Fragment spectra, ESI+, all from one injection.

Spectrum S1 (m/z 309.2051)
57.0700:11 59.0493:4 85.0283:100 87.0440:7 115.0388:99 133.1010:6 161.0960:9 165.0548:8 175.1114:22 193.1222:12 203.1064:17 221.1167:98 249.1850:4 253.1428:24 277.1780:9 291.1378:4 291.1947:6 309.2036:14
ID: Composition C18H29O4+; not identified further. (p = 0.97). Elutes at 1107 s.
Peak formulas, by exact mass: 309.2036 precursor | 291.1947 C18H27O3+ (loss of H2O) | 277.1780 C17H25O3+ (loss of CH4O) | 253.1428 C14H21O4+ (loss of C4H8) | 249.1850 C16H25O2+ (loss of C2H4O2) | 221.1167 C13H17O3+ (loss of C5H12O) | 193.1222 C12H17O2+ | 175.1114 C12H15O+ | 165.0548 C9H9O3+ | 161.0960 C11H13O+ | 133.1010 C10H13+ | 115.0388 C5H7O3+ | 87.0440 C4H7O2+ | 85.0283 C4H5O2+ | 59.0493 C3H7O+ | 57.0700 C4H9+

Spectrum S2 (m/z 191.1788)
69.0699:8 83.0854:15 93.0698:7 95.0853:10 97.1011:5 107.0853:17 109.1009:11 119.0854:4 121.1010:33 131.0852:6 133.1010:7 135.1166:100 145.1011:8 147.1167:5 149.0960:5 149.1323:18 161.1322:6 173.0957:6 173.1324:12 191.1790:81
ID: Composition C14H23+; not identified further. (p = 1.00). Elutes at 1108 s.
Peak formulas, by exact mass: 191.1790 precursor | 161.1322 C12H17+ (loss of C2H6) | 149.1323 C11H17+ (loss of C3H6) | 147.1167 C11H15+ (loss of C3H8) | 135.1166 C10H15+ (loss of C4H8) | 133.1010 C10H13+ (loss of C4H10) | 121.1010 C9H13+ (loss of C5H10) | 119.0854 C9H11+ (loss of C5H12) | 109.1009 C8H13+ (loss of C6H10) | 107.0853 C8H11+ (loss of C6H12) | 97.1011 C7H13+ (loss of C7H10) | 95.0853 C7H11+ (loss of C7H12) | 93.0698 C7H9+ (loss of C7H14) | 83.0854 C6H11+ | 69.0699 C5H9+

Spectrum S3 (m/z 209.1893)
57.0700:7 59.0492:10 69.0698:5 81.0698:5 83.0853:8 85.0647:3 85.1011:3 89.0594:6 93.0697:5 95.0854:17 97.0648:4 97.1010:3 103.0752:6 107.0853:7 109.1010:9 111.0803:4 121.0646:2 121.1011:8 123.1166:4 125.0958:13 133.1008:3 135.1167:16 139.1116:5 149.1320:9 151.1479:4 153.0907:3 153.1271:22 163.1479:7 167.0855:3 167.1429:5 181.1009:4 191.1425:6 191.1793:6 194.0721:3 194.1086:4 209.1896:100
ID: Composition C14H25O+; not identified further. (p = 1.00). Elutes at 1108 s.
Peak formulas, by exact mass: 209.1896 precursor | 191.1793 C14H23+ (loss of H2O) | 167.1429 C11H19O+ (loss of C3H6) | 163.1479 C12H19+ (loss of C2H6O) | 153.1271 C10H17O+ (loss of C4H8) | 151.1479 C11H19+ (loss of C3H6O) | 149.1320 C11H17+ (loss of C3H8O) | 139.1116 C9H15O+ (loss of C5H10) | 135.1167 C10H15+ (loss of C4H10O) | 125.0958 C8H13O+ (loss of C6H12) | 123.1166 C9H15+ (loss of C5H10O) | 121.1011 C9H13+ (loss of C5H12O) | 111.0803 C7H11O+ (loss of C7H14) | 109.1010 C8H13+ | 107.0853 C8H11+ | 97.1010 C7H13+ | 97.0648 C6H9O+ | 95.0854 C7H11+ | 93.0697 C7H9+ | 85.1011 C6H13+ | 85.0647 C5H9O+ | 83.0853 C6H11+ | 81.0698 C6H9+ | 69.0698 C5H9+ | 59.0492 C3H7O+ | 57.0700 C4H9+

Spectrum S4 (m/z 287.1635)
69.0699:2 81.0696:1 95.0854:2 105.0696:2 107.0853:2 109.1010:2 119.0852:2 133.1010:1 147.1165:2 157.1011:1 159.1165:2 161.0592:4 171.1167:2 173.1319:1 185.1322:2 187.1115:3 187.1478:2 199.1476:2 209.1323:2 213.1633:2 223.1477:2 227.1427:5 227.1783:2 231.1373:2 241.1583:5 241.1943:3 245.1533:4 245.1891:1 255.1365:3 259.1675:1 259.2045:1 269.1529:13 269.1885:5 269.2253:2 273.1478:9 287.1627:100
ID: Ion formula probably C18H23O3+. (p = 0.81). Elutes at 1110 s.
Peak formulas, by exact mass: 287.1627 precursor | 273.1478 C17H21O3+ (loss of CH2) | 269.1529 C18H21O2+ (loss of H2O) | 255.1365 C17H19O2+ (loss of CH4O) | 245.1533 C16H21O2+ (loss of C2H2O) | 241.1583 C17H21O+ (loss of CH2O2) | 231.1373 C15H19O2+ (loss of C3H4O) | 227.1427 C16H19O+ (loss of C2H4O2) | 223.1477 C17H19+ (loss of CH2O2 + H2O) | 213.1633 C16H21+ (loss of C2H2O3) | 209.1323 C16H17+ (loss of C2H6O3) | 199.1476 C15H19+ (loss of C3H4O3) | 187.1478 C14H19+ | 187.1115 C13H15O+ | 185.1322 C14H17+ | 173.1319 C13H17+ | 171.1167 C13H15+ | 161.0592 C10H9O2+ | 159.1165 C12H15+ | 157.1011 C12H13+ | 147.1165 C11H15+ | 133.1010 C10H13+ | 119.0852 C9H11+ | 109.1010 C8H13+ | 107.0853 C8H11+ | 105.0696 C8H9+ | 95.0854 C7H11+ | 81.0696 C6H9+ | 69.0699 C5H9+

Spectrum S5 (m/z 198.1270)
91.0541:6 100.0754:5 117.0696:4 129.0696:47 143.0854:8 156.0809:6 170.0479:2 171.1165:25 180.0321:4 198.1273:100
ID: Composition C14H16N+; not identified further. (p = 1.00). Elutes at 1111 s.
Peak formulas, by exact mass: 198.1273 precursor | 171.1165 C13H15+ (loss of HCN) | 156.0809 C11H10N+ (loss of C3H6) | 143.0854 C11H11+ (loss of C3H5N) | 129.0696 C10H9+ (loss of C4H7N) | 117.0696 C9H9+ (loss of C5H7N) | 91.0541 C7H7+

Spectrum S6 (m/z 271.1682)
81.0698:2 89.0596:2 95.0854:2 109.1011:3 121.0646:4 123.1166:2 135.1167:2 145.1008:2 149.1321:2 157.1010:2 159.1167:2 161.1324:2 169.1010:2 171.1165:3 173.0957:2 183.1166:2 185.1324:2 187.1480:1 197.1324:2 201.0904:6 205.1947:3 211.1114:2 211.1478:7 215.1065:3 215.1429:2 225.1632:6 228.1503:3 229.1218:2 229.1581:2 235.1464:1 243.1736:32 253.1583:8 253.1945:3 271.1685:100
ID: Composition C18H23O2+; not identified further. (p = 0.99). Elutes at 1118 s.
Peak formulas, by exact mass: 271.1685 precursor | 253.1583 C18H21O+ (loss of H2O) | 243.1736 C17H23O+ (loss of CO) | 229.1581 C16H21O+ (loss of C2H2O) | 229.1218 C15H17O2+ (loss of C3H6) | 228.1503 C16H20O+• | 225.1632 C17H21+ (loss of CH2O2) | 215.1429 C15H19O+ (loss of C3H4O) | 215.1065 C14H15O2+ (loss of C4H8) | 211.1478 C16H19+ (loss of C2H4O2) | 211.1114 C15H15O+ (loss of C3H8O) | 201.0904 C13H13O2+ (loss of C5H10) | 197.1324 C15H17+ (loss of C3H6O2) | 187.1480 C14H19+ (loss of C4H4O2) | 185.1324 C14H17+ (loss of C4H6O2) | 183.1166 C14H15+ (loss of C4H8O2) | 173.0957 C12H13O+ (loss of C6H10O) | 171.1165 C13H15+ | 169.1010 C13H13+ | 161.1324 C12H17+ | 159.1167 C12H15+ | 157.1010 C12H13+ | 149.1321 C11H17+ | 145.1008 C11H13+ | 135.1167 C10H15+ | 123.1166 C9H15+ | 121.0646 C8H9O+ | 109.1011 C8H13+ | 95.0854 C7H11+ | 81.0698 C6H9+

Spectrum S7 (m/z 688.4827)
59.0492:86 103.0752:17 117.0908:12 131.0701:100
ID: C33H70NO13+; most likely C33H66O13 as [M+NH4]+. No structure assigned. (p = 0.96). Elutes at 1121 s.
Chance of each structure for C33H66O13 [M+NH4]+: CC(O)COC(C)COC(C)COC(C)COC(C)COC(C)COC(C)COC(C)COC(C)COC(C)COC(C)C(=O)O (in silico), p=0.10 | CC(O)COC(C)COC(C)COC(C)COC(C)COC(C)COC(C)COC(C)COC(C)COC(C)COCCC(=O)O, p=0.08 | not listed, p=0.82
Peak formulas, by exact mass: 131.0701 C6H11O3+ | 117.0908 C6H13O2+ | 103.0752 C5H11O2+ | 59.0492 C3H7O+

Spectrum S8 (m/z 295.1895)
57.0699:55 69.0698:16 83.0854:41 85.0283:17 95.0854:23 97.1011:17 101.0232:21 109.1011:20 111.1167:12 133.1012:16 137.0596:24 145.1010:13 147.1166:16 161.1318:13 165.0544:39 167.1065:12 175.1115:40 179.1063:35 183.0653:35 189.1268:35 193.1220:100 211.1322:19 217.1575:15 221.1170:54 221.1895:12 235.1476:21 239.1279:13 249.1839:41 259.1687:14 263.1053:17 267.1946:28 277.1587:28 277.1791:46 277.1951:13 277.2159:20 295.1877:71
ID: Composition C17H27O4+; not identified further. (p = 0.98). Elutes at 1122 s.
Peak formulas, by exact mass: 295.1877 precursor | 277.1791 C17H25O3+ (loss of H2O) | 267.1946 C16H27O3+ (loss of CO) | 259.1687 C17H23O2+ (loss of 2 H2O) | 249.1839 C16H25O2+ (loss of CH2O2) | 239.1279 C13H19O4+ (loss of C4H8) | 221.1895 C15H25O+ (loss of C2H2O3) | 221.1170 C13H17O3+ (loss of C4H10O) | 217.1575 C15H21O+ (loss of C2H6O3) | 211.1322 C12H19O3+ (loss of C5H8O) | 193.1220 C12H17O2+ | 189.1268 C13H17O+ | 183.0653 C9H11O4+ | 179.1063 C11H15O2+ | 175.1115 C12H15O+ | 167.1065 C10H15O2+ | 165.0544 C9H9O3+ | 161.1318 C12H17+ | 147.1166 C11H15+ | 145.1010 C11H13+ | 137.0596 C8H9O2+ | 133.1012 C10H13+ | 111.1167 C8H15+ | 109.1011 C8H13+ | 101.0232 C4H5O3+ | 97.1011 C7H13+ | 95.0854 C7H11+ | 85.0283 C4H5O2+ | 83.0854 C6H11+ | 69.0698 C5H9+ | 57.0699 C4H9+

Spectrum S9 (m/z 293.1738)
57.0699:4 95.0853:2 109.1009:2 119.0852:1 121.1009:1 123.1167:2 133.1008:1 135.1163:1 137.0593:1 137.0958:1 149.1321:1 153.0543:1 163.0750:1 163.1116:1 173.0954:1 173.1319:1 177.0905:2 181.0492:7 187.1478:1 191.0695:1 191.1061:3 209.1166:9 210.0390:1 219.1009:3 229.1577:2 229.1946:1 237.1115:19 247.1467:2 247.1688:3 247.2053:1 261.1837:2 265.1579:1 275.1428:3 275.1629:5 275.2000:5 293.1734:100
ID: Composition C17H25O4+; not identified further. (p = 0.97). Elutes at 1123 s.
Peak formulas, by exact mass: 293.1734 precursor | 275.1629 C17H23O3+ (loss of H2O) | 247.1688 C16H23O2+ (loss of CH2O2) | 237.1115 C13H17O4+ (loss of C4H8) | 229.1577 C16H21O+ (loss of CH2O2 + H2O) | 219.1009 C13H15O3+ (loss of C4H10O) | 209.1166 C12H17O3+ (loss of C5H8O) | 191.1061 C12H15O2+ | 191.0695 C11H11O3+ | 187.1478 C14H19+ | 181.0492 C9H9O4+ | 177.0905 C11H13O2+ | 173.1319 C13H17+ | 173.0954 C12H13O+ | 163.1116 C11H15O+ | 163.0750 C10H11O2+ | 153.0543 C8H9O3+ | 149.1321 C11H17+ | 137.0958 C9H13O+ | 137.0593 C8H9O2+ | 135.1163 C10H15+ | 133.1008 C10H13+ | 123.1167 C9H15+ | 121.1009 C9H13+ | 119.0852 C9H11+ | 109.1009 C8H13+ | 95.0853 C7H11+ | 57.0699 C4H9+

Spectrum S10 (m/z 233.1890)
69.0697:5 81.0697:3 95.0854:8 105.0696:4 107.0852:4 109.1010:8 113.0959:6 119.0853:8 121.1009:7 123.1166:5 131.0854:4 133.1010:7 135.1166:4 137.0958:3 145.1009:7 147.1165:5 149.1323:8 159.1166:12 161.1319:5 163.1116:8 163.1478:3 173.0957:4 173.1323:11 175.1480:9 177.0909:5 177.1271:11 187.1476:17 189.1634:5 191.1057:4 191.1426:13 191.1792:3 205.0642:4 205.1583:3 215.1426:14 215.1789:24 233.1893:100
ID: Composition C16H25O+; not identified further. (p = 1.00). Elutes at 1123 s.
Peak formulas, by exact mass: 233.1893 precursor | 215.1789 C16H23+ (loss of H2O) | 205.1583 C14H21O+ (loss of C2H4) | 191.1792 C14H23+ (loss of C2H2O) | 191.1426 C13H19O+ (loss of C3H6) | 189.1634 C14H21+ (loss of C2H4O) | 187.1476 C14H19+ (loss of C2H6O) | 177.1271 C12H17O+ (loss of C4H8) | 175.1480 C13H19+ (loss of C3H6O) | 173.1323 C13H17+ (loss of C3H8O) | 163.1478 C12H19+ (loss of C4H6O) | 163.1116 C11H15O+ (loss of C5H10) | 161.1319 C12H17+ (loss of C4H8O) | 159.1166 C12H15+ (loss of C4H10O) | 149.1323 C11H17+ (loss of C5H8O) | 147.1165 C11H15+ (loss of C5H10O) | 145.1009 C11H13+ (loss of C5H12O) | 137.0958 C9H13O+ (loss of C7H12) | 135.1166 C10H15+ (loss of C6H10O) | 133.1010 C10H13+ | 131.0854 C10H11+ | 123.1166 C9H15+ | 121.1009 C9H13+ | 119.0853 C9H11+ | 113.0959 C7H13O+ | 109.1010 C8H13+ | 107.0852 C8H11+ | 105.0696 C8H9+ | 95.0854 C7H11+ | 81.0697 C6H9+ | 69.0697 C5H9+

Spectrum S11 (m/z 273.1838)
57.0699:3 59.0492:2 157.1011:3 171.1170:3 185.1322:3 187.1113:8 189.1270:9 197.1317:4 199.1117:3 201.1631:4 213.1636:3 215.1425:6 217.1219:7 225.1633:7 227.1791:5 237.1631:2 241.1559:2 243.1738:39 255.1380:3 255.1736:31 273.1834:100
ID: Composition C18H25O2+; not identified further. (p = 1.00). Elutes at 1124 s.
Peak formulas, by exact mass: 273.1834 precursor | 255.1736 C18H23O+ (loss of H2O) | 243.1738 C17H23O+ (loss of CH2O) | 237.1631 C18H21+ (loss of 2 H2O) | 227.1791 C17H23+ (loss of CH2O2) | 225.1633 C17H21+ (loss of CH4O2) | 217.1219 C14H17O2+ (loss of C4H8) | 215.1425 C15H19O+ (loss of C3H6O) | 213.1636 C16H21+ (loss of C2H4O2) | 201.1631 C15H21+ (loss of C3H4O2) | 199.1117 C14H15O+ (loss of C4H10O) | 197.1317 C15H17+ (loss of C3H8O2) | 189.1270 C13H17O+ (loss of C5H8O) | 187.1113 C13H15O+ (loss of C5H10O) | 185.1322 C14H17+ (loss of C4H8O2) | 171.1170 C13H15+ | 157.1011 C12H13+ | 59.0492 C3H7O+ | 57.0699 C4H9+

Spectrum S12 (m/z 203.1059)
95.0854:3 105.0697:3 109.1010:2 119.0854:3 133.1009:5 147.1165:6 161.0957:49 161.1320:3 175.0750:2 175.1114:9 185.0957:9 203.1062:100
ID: Composition C13H15O2+; not identified further. (p = 1.00). Elutes at 1127 s.
Peak formulas, by exact mass: 203.1062 precursor | 185.0957 C13H13O+ (loss of H2O) | 175.1114 C12H15O+ (loss of CO) | 175.0750 C11H11O2+ (loss of C2H4) | 161.0957 C11H13O+ (loss of C2H2O) | 147.1165 C11H15+ (loss of C2O2) | 133.1009 C10H13+ (loss of C3H2O2) | 119.0854 C9H11+ (loss of C4H4O2) | 105.0697 C8H9+ (loss of C5H6O2) | 95.0854 C7H11+

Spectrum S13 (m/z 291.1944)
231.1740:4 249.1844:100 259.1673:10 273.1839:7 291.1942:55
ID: Composition C18H27O3+; not identified further. (p = 1.00). Elutes at 1129 s.
Peak formulas, by exact mass: 291.1942 precursor | 273.1839 C18H25O2+ (loss of H2O) | 249.1844 C16H25O2+ (loss of C2H2O) | 231.1740 C16H23O+ (loss of C2H4O2)

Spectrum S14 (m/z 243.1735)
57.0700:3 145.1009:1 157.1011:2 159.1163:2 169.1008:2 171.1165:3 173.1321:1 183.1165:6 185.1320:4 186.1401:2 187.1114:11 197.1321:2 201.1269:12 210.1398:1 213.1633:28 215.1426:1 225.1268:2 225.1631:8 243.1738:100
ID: Composition C17H23O+; not identified further. (p = 1.00). Elutes at 1129 s.
Peak formulas, by exact mass: 243.1738 precursor | 225.1631 C17H21+ (loss of H2O) | 215.1426 C15H19O+ (loss of C2H4) | 213.1633 C16H21+ (loss of CH2O) | 201.1269 C14H17O+ (loss of C3H6) | 197.1321 C15H17+ (loss of C2H6O) | 187.1114 C13H15O+ (loss of C4H8) | 185.1320 C14H17+ (loss of C3H6O) | 183.1165 C14H15+ (loss of C3H8O) | 173.1321 C13H17+ (loss of C4H6O) | 171.1165 C13H15+ (loss of C4H8O) | 169.1008 C13H13+ (loss of C4H10O) | 159.1163 C12H15+ (loss of C5H8O) | 157.1011 C12H13+ (loss of C5H10O) | 145.1009 C11H13+ (loss of C6H10O) | 57.0700 C4H9+

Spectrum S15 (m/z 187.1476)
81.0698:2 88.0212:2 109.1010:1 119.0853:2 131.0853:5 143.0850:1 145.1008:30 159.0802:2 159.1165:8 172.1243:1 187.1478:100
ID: Composition C14H19+; not identified further. (p = 1.00). Elutes at 1129 s.
Peak formulas, by exact mass: 187.1478 precursor | 159.1165 C12H15+ (loss of C2H4) | 145.1008 C11H13+ (loss of C3H6) | 143.0850 C11H11+ (loss of C3H8) | 131.0853 C10H11+ (loss of C4H8) | 119.0853 C9H11+ (loss of C5H8) | 109.1010 C8H13+ (loss of C6H6) | 81.0698 C6H9+

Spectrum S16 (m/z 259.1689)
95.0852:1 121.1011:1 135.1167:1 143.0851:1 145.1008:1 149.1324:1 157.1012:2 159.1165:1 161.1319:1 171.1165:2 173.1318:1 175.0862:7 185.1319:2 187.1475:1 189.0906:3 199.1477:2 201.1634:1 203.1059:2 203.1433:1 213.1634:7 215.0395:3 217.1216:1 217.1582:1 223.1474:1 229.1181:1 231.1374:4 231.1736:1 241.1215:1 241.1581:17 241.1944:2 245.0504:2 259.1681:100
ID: Composition C17H23O2+; not identified further. (p = 0.95). Elutes at 1134 s.
Peak formulas, by exact mass: 259.1681 precursor | 241.1581 C17H21O+ (loss of H2O) | 231.1736 C16H23O+ (loss of CO) | 231.1374 C15H19O2+ (loss of C2H4) | 223.1474 C17H19+ (loss of 2 H2O) | 217.1582 C15H21O+ (loss of C2H2O) | 217.1216 C14H17O2+ (loss of C3H6) | 213.1634 C16H21+ (loss of CH2O2) | 203.1433 C14H19O+ (loss of C3H4O) | 203.1059 C13H15O2+ (loss of C4H8) | 201.1634 C15H21+ (loss of C2H2O2) | 199.1477 C15H19+ (loss of C2H4O2) | 189.0906 C12H13O2+ (loss of C5H10) | 187.1475 C14H19+ (loss of C3H4O2) | 185.1319 C14H17+ (loss of C3H6O2) | 173.1318 C13H17+ (loss of C4H6O2) | 171.1165 C13H15+ (loss of C4H8O2) | 161.1319 C12H17+ (loss of C5H6O2) | 159.1165 C12H15+ | 157.1012 C12H13+ | 149.1324 C11H17+ | 145.1008 C11H13+ | 143.0851 C11H11+ | 135.1167 C10H15+ | 121.1011 C9H13+ | 95.0852 C7H11+

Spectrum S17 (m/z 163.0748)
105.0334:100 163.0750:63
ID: Composition C10H11O2+; not identified further. (p = 1.00). Elutes at 1137 s.
Chance of each structure for C10H10O2 [M+H]+: Benzoylacetone, CC(=O)CC(=O)c1ccccc1, p=0.48 | Allyl benzoate, C=CCOC(=O)c1ccccc1, p=0.10 | not listed, p=0.42
Peak formulas, by exact mass: 163.0750 precursor | 105.0334 C7H5O+ (loss of C3H6O)

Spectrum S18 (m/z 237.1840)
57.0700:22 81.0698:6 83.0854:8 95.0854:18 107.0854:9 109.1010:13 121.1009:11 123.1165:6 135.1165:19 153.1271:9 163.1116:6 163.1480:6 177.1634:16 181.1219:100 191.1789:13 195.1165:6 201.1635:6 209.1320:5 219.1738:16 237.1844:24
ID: C15H25O2+; most likely C15H24O2 as [M+H]+. No structure assigned. (p = 0.76). Elutes at 1145 s.
Peak formulas, by exact mass: 237.1844 precursor | 219.1738 C15H23O+ (loss of H2O) | 201.1635 C15H21+ (loss of 2 H2O) | 191.1789 C14H23+ (loss of CH2O2) | 181.1219 C11H17O2+ (loss of C4H8) | 177.1634 C13H21+ (loss of C2H4O2) | 163.1480 C12H19+ (loss of C3H6O2) | 163.1116 C11H15O+ (loss of C4H10O) | 153.1271 C10H17O+ (loss of C5H8O) | 135.1165 C10H15+ | 123.1165 C9H15+ | 121.1009 C9H13+ | 109.1010 C8H13+ | 107.0854 C8H11+ | 95.0854 C7H11+ | 83.0854 C6H11+ | 81.0698 C6H9+ | 57.0700 C4H9+

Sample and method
MS platform: Q Exactive HF
Preparation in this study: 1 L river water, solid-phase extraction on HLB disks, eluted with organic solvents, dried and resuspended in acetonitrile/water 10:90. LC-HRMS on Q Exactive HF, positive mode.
Method: LC-HRMS Q Exactive HF, positive mode
Extract: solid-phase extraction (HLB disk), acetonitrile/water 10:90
Material: river surface water
Setting: river, Luxembourg monitoring
Project: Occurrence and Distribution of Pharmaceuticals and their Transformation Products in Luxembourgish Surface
